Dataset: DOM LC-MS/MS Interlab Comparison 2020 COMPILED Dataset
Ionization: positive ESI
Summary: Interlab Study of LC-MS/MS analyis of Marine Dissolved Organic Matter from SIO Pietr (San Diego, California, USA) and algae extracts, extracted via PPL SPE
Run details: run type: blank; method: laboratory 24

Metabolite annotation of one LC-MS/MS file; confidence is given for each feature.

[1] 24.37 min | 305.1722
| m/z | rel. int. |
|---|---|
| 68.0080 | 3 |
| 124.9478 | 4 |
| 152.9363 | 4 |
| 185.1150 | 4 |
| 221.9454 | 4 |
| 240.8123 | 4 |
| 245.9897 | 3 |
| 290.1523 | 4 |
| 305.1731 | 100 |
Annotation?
No annotation.

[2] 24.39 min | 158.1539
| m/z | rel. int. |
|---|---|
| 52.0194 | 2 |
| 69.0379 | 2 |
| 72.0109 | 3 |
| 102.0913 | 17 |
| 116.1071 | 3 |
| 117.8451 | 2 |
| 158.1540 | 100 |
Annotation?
C9H20NO+; most likely C9H19NO as [M+H]+. No structure assigned. Confidence 0.95.
Annotated peaks: 102.0913 C5H12NO+ (loss of C4H8); 116.1071 C6H14NO+ (loss of C3H6); 158.1540 precursor

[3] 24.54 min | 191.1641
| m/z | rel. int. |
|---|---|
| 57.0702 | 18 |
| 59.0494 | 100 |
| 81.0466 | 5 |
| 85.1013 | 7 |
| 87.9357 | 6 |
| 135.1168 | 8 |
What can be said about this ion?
C10H23O3+; most likely C10H22O3 as [M+H]+. No structure assigned. Class: Organooxygen compounds. Confidence 0.98.
Annotated peaks: 57.0702 C4H9+; 59.0494 C3H7O+; 85.1013 C6H13+

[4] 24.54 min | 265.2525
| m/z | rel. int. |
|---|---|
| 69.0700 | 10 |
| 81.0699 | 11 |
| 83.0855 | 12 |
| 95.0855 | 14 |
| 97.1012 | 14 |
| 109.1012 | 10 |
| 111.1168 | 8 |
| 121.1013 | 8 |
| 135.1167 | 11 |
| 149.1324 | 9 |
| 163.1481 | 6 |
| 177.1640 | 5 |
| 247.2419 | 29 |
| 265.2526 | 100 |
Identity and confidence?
The ion is C18H33O+. Confidence 1.00.
Annotated peaks: 69.0700 C5H9+; 81.0699 C6H9+; 83.0855 C6H11+; 95.0855 C7H11+; 97.1012 C7H13+; 109.1012 C8H13+; 111.1168 C8H15+; 121.1013 C9H13+; 135.1167 C10H15+; 149.1324 C11H17+; 163.1481 C12H19+; 177.1640 C13H21+ (loss of C5H12O); 247.2419 C18H31+ (loss of H2O); 265.2526 precursor

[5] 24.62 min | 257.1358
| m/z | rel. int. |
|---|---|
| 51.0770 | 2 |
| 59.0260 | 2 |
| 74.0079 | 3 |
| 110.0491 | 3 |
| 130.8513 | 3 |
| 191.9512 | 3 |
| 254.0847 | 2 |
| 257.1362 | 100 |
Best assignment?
Unassigned.

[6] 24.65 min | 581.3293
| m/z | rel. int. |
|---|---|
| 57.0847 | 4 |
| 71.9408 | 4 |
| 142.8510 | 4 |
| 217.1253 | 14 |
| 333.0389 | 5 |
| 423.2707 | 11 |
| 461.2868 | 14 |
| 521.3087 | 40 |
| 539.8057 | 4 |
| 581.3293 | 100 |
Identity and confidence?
Not annotated.

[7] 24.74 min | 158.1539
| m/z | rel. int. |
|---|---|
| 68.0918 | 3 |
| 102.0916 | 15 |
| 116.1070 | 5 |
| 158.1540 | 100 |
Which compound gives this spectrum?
C9H20NO+; most likely C9H19NO as [M+H]+. No structure assigned. Confidence 0.92.
Annotated peaks: 102.0916 C5H12NO+ (loss of C4H8); 116.1070 C6H14NO+ (loss of C3H6); 158.1540 precursor

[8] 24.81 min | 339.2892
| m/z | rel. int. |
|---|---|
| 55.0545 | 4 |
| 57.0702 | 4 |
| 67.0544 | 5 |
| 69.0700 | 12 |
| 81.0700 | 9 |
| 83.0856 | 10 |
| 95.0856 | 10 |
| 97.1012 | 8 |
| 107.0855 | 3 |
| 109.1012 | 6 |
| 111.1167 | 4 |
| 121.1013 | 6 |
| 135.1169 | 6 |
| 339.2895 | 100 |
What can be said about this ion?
C21H39O3+; most likely C21H40O4 as [M+H-H2O]+. No structure assigned. Class: Glycerolipids. Confidence 0.97.
Annotated peaks: 55.0545 C4H7+; 57.0702 C4H9+; 67.0544 C5H7+; 69.0700 C5H9+; 81.0700 C6H9+; 83.0856 C6H11+; 95.0856 C7H11+; 97.1012 C7H13+; 107.0855 C8H11+; 109.1012 C8H13+; 111.1167 C8H15+; 121.1013 C9H13+; 135.1169 C10H15+; 339.2895 precursor

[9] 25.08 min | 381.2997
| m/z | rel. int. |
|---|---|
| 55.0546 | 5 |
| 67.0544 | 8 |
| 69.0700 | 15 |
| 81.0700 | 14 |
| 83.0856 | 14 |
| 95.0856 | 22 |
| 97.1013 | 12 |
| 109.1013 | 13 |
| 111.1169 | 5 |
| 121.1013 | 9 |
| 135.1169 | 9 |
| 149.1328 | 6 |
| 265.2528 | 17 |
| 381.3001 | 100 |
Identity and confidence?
The ion is C23H41O4+. Class: Glycerolipids. Confidence 1.00.
Annotated peaks: 55.0546 C4H7+; 67.0544 C5H7+; 69.0700 C5H9+; 81.0700 C6H9+; 83.0856 C6H11+; 95.0856 C7H11+; 97.1013 C7H13+; 109.1013 C8H13+; 111.1169 C8H15+; 121.1013 C9H13+; 135.1169 C10H15+; 149.1328 C11H17+; 265.2528 C18H33O+; 381.3001 precursor

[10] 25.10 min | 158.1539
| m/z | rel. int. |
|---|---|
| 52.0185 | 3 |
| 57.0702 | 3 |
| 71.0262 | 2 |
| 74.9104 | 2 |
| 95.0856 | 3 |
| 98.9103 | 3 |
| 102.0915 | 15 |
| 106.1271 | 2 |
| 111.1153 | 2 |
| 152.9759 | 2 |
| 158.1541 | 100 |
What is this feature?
C9H20NO+; most likely C9H19NO as [M+H]+. No structure assigned. Confidence 0.92.
Annotated peaks: 57.0702 C4H9+; 95.0856 C7H11+ (loss of C2H9NO); 102.0915 C5H12NO+ (loss of C4H8); 158.1541 precursor
Chance of each structure for C9H19NO [M+H]+: 0.28 N,N-dibutylformamide, CCCCN(C=O)CCCC; 0.04 N-tert-butyl-2,2-dimethylpropanamide, CC(C)(C)NC(=O)C(C)(C)C; 0.68 none of these

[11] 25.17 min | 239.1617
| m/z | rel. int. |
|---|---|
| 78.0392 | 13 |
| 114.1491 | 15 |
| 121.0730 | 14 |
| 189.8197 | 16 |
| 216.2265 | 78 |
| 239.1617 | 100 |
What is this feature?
No annotation.

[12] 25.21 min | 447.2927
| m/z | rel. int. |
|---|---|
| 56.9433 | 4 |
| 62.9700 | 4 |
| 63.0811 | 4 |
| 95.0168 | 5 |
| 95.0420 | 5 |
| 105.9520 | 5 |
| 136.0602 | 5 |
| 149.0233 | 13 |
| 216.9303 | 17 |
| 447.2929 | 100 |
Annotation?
Unassigned.

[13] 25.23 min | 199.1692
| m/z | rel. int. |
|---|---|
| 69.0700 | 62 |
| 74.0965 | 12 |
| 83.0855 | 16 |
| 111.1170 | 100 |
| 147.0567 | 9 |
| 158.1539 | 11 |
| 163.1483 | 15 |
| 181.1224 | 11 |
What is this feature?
The ion is C12H23O2+. Confidence 1.00.
Annotated peaks: 69.0700 C5H9+; 83.0855 C6H11+; 111.1170 C8H15+ (loss of C4H8O2); 163.1483 C12H19+ (loss of 2 H2O)

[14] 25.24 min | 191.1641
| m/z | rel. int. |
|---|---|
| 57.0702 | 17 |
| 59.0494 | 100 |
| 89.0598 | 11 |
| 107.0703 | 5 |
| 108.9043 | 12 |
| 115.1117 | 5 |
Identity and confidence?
C10H23O3+; most likely C10H22O3 as [M+H]+. No structure assigned. Confidence 0.97.
Annotated peaks: 57.0702 C4H9+; 59.0494 C3H7O+; 89.0598 C4H9O2+; 107.0703 C4H11O3+ (loss of C6H12); 115.1117 C7H15O+ (loss of C3H8O2)
Chance of each structure for C10H22O3 [M+H]+: 0.19 1-(1-butoxypropan-2-yloxy)propan-2-ol, CCCCOCC(C)OCC(C)O; 0.03 2-(2-butoxypropoxy)propan-1-ol, CCCCOC(C)COC(C)CO; 0.78 none of these

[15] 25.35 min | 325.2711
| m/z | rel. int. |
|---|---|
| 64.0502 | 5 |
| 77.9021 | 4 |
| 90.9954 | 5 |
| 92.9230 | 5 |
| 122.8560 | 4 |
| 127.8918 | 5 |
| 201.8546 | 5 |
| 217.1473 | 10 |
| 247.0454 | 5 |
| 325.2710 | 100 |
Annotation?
No confident match or formula.

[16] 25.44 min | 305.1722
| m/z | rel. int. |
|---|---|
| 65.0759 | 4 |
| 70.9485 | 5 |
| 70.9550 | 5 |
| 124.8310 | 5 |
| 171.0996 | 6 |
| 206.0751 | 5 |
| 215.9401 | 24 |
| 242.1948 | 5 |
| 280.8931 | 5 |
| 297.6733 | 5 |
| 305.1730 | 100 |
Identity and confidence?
Not annotated.

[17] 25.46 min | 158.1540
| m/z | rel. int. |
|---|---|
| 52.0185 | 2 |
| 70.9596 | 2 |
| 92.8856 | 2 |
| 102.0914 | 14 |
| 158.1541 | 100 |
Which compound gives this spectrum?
C9H20NO+; most likely C9H19NO as [M+H]+. No structure assigned. Confidence 0.92.
Annotated peaks: 102.0914 C5H12NO+ (loss of C4H8); 158.1541 precursor

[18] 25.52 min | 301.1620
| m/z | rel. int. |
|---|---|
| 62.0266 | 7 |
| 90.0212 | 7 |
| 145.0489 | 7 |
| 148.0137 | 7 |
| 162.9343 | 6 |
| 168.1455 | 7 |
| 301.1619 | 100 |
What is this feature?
Unassigned.

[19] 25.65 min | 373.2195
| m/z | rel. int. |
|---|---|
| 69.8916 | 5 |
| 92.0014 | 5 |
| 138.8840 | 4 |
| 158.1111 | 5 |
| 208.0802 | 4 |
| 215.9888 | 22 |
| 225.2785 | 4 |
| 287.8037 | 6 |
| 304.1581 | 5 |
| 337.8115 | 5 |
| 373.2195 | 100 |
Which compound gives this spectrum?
Not annotated.

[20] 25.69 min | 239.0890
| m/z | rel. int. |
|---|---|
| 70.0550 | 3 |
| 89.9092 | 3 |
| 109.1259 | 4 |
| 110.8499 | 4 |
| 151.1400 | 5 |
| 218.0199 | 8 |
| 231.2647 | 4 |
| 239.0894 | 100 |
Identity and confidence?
Unassigned.

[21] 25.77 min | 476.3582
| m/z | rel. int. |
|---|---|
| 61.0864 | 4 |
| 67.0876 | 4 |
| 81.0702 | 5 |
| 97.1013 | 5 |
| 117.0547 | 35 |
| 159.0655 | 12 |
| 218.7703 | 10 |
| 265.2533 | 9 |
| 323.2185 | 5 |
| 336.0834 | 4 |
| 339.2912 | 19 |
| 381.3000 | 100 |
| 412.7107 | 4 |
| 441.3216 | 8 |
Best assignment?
C25H50NO7+; most likely C25H46O7 as [M+NH4]+. No structure assigned. Confidence 0.96.
Annotated peaks: 81.0702 C6H9+; 97.1013 C7H13+; 117.0547 C5H9O3+; 159.0655 C7H11O4+; 265.2533 C18H33O+; 381.3000 C23H41O4+ (loss of C2H9NO3); 441.3216 C25H45O6+ (loss of H2O + NH3)
Chance of each structure for C25H46O7 [M+NH4]+: 0.09 CCCCCCCCCCCCCCCC(CC(=O)OC(CO)COC(C)=O)OC(C)=O; 0.91 none of these

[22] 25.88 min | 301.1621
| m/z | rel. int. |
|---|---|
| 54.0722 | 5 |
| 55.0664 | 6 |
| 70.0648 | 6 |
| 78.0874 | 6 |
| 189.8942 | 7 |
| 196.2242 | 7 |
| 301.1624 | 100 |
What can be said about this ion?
No annotation.

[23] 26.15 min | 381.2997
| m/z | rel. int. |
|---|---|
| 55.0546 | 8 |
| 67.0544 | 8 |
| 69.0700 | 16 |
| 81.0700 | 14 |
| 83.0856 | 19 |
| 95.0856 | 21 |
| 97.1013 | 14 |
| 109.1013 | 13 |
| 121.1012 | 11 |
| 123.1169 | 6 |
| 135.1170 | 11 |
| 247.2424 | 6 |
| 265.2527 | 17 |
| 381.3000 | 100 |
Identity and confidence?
The ion is C23H41O4+. Class: Glycerolipids. Confidence 1.00.
Annotated peaks: 55.0546 C4H7+; 67.0544 C5H7+; 69.0700 C5H9+; 81.0700 C6H9+; 83.0856 C6H11+; 95.0856 C7H11+; 97.1013 C7H13+; 109.1013 C8H13+; 121.1012 C9H13+; 123.1169 C9H15+; 135.1170 C10H15+; 247.2424 C18H31+; 265.2527 C18H33O+; 381.3000 precursor

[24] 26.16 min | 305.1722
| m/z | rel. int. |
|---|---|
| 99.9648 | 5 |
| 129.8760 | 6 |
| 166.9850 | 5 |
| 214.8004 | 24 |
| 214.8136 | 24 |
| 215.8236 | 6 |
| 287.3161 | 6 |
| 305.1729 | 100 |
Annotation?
No confident match or formula.

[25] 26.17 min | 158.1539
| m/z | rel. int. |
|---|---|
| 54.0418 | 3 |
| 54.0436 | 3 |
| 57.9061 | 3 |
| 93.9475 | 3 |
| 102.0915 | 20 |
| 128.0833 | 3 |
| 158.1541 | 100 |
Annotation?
C9H20NO+; most likely C9H19NO as [M+H]+. No structure assigned. Confidence 0.95.
Annotated peaks: 102.0915 C5H12NO+ (loss of C4H8); 158.1541 precursor

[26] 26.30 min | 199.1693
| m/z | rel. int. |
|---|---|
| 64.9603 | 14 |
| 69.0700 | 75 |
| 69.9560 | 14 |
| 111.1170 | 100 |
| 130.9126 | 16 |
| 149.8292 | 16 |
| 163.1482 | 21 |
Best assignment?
C12H23O2+; most likely C12H22O2 as [M+H]+. No structure assigned. Confidence 0.96.
Annotated peaks: 69.0700 C5H9+; 111.1170 C8H15+ (loss of C4H8O2); 163.1482 C12H19+ (loss of 2 H2O)
Chance of each structure for C12H22O2 [M+H]+: 0.22 1-Octen-3-yl butyrate, C=CC(CCCCC)OC(=O)CCC; 0.78 none of these

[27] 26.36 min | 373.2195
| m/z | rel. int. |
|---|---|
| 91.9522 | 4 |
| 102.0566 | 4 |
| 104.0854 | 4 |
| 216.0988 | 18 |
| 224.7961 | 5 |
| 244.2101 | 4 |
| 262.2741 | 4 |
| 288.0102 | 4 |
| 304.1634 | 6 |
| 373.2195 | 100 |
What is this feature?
No confident match or formula.

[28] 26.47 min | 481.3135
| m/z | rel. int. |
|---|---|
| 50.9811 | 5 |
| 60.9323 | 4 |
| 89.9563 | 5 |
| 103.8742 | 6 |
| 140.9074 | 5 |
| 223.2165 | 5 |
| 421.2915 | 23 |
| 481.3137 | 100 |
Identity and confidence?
Not annotated.

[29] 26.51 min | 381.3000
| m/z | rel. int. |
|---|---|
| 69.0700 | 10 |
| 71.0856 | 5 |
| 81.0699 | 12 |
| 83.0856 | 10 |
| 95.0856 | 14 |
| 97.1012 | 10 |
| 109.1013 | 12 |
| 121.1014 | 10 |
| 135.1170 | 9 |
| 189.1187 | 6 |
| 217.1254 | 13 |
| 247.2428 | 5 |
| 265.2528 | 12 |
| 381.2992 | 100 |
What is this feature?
The ion is C23H41O4+. Confidence 0.97.
Annotated peaks: 69.0700 C5H9+; 71.0856 C5H11+; 81.0699 C6H9+; 83.0856 C6H11+; 95.0856 C7H11+; 97.1012 C7H13+; 109.1013 C8H13+; 121.1014 C9H13+; 135.1170 C10H15+; 247.2428 C18H31+; 265.2528 C18H33O+; 381.2992 precursor

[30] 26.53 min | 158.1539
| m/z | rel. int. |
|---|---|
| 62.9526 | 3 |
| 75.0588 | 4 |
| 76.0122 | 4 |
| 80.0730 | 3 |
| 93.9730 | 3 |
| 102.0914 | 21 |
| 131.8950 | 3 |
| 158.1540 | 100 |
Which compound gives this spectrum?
C9H20NO+; most likely C9H19NO as [M+H]+. No structure assigned. Confidence 0.92.
Annotated peaks: 102.0914 C5H12NO+ (loss of C4H8); 158.1540 precursor
